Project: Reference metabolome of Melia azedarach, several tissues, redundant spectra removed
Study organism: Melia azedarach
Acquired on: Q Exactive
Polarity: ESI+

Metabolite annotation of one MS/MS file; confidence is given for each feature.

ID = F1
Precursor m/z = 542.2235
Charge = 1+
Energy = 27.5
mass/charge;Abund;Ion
85.029;22;
103.055;64;C8H7+
107.050;19;
119.049;18;
120.081;1000;C8H10N+
131.049;27;
147.044;28;
149.060;24;
166.086;512;C9H12NO2+
179.070;32;
Interpretation: Best ion formula, uncertain: C25H36NO12+.

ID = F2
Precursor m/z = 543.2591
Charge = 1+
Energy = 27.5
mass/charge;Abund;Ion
155.086;177;C12H11+
165.055;127;C9H9O3+
183.081;203;C13H11O+
195.117;178;C15H15+
197.133;245;C15H17+
225.127;1000;C16H17O+
243.138;163;C16H19O2+
285.149;189;C18H21O3+
405.206;161;C26H29O4+
543.257;125;precursor
Interpretation: Best ion formula, uncertain: C30H39O9+.

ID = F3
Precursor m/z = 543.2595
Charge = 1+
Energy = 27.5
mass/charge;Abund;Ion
85.029;503;C4H5O2+
93.070;368;C7H9+
105.070;634;C8H9+
119.086;633;C9H11+
221.133;547;C17H17+
359.200;1000;C25H27O2+
361.179;381;
377.211;910;C25H29O3+
405.207;685;C26H29O4+
465.227;395;
Interpretation: The ion is C30H39O9+.
Possible structures for C30H38O9 [M+H]+ (probability): CC(=O)OC1C2C(C)(C)OC(=O)C=CC2(C)C2CCC3(C)C(=CCC3C3=CC(=O)OC3O)C2(C)C1OC(C)=O (8%) | CC(=O)OC1CC(OC(C)=O)C2(C)C3C(OCC13C)C(O)C1(C)C3=CC(=O)OC(c4ccoc4)C3(C)CCC12 (in silico) (4%) | other (88%)

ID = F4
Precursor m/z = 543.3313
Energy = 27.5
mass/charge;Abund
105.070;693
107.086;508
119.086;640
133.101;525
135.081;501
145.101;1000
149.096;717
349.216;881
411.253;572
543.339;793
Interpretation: Unknown.

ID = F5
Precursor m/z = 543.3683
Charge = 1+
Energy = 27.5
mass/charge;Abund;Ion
67.055;339;C5H7+
79.055;464;C6H7+
81.071;339;C6H9+
93.071;553;C7H9+
95.086;471;C7H11+
107.086;374;C8H11+
135.117;454;C10H15+
163.112;530;C11H15O+
227.128;1000;C12H19O4+
543.368;916;precursor
Interpretation: The ion is C33H51O6+.
